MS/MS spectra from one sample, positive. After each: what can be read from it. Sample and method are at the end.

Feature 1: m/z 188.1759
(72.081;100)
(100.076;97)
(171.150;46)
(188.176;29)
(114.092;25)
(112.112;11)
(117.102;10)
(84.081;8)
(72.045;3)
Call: [M+H]+ of N1-Acetylspermidine (C9H21N3O); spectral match. CC(=O)NCCCNCCCCN. Observed at 57 s.

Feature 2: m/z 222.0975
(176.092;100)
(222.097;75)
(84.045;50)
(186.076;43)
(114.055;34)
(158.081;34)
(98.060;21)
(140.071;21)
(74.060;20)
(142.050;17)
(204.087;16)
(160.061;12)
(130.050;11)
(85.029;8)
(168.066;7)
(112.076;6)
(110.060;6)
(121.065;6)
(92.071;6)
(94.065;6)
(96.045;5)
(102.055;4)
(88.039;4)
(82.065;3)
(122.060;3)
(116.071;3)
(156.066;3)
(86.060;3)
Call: Main product ions: 186.076 C8H12NO4+, 176.092 C7H14NO4+, 114.055 C5H8NO2+, 84.045 C4H6NO+. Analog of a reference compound (O=C(O)CCCC(NCC(O)CO)C(=O)O); mass difference -14.0157, -CH2. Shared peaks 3, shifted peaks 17. Likely C8H15NO6, observed as [M+H]+. Suggests one CH2 fewer (demethylated form or lower homolog). Treat the relationship as a lead only. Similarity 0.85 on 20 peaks. Observed at 86 s.

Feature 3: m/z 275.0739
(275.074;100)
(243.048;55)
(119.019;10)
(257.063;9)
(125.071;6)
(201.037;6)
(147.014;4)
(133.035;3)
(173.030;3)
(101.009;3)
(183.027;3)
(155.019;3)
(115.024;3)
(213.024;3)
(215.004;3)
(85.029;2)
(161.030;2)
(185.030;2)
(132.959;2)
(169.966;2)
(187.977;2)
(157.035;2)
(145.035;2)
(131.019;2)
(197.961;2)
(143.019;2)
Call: Ion C9H16NaO8+, likely [M+Na]+ of C9H16O8; structure open. Observed at 81 s.

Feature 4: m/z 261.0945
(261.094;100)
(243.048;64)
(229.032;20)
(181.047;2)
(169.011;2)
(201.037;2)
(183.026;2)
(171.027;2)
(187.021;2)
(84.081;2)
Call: Unknown. Observed at 79 s.

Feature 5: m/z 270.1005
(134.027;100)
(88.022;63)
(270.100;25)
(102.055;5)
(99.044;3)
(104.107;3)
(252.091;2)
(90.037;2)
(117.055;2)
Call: Main product ions: 134.027 C4H8NO2S+, 102.055 C4H8NO2+, 88.022 C3H6NS+. Ion C9H20NO6S+, likely [M+H]+ of C9H19NO6S; structure open. Observed at 67 s.
Chance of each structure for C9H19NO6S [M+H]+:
- NC(CCSCC(O)C(O)C(O)CO)C(=O)O (in silico): 0.18
- other: 0.82

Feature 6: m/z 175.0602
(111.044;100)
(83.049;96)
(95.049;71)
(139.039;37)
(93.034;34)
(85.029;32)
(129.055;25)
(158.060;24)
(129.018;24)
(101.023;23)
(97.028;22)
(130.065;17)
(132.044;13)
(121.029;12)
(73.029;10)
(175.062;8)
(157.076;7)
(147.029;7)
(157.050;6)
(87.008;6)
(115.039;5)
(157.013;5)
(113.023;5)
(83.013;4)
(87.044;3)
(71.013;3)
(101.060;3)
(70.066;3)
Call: Ion formula C7H11O5+; adduct and structure open. Observed at 108 s.

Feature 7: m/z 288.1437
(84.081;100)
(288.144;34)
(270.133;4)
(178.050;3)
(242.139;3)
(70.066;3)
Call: Ion C13H22NO6+; neutral C13H21NO6, RDBE 4; structure open. Observed at 102 s.

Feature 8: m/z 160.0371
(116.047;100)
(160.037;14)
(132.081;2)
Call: Ion C7H7NNaO2+, likely [M+Na]+ of C7H7NO2; structure open. Observed at 80 s.
Chance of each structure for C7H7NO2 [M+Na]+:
- 2-Pyridylacetic acid, O=C(O)Cc1ccccn1: 0.12
- 6-methylpyridine-2-carboxylic acid, Cc1cccc(C(=O)O)n1: 0.06
- other: 0.82

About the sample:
Source: Solanum lycopersicum
MS platform: Q Exactive
Preparation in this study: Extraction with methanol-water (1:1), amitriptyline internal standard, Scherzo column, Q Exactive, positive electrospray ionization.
Run details: time: 2 days post planting; material: Seedling; extract: methanol-water (1:1); method: Scherzo column, positive ESI, Q Exactive
Dataset: Tomato Endophyte Positive Mode
Repository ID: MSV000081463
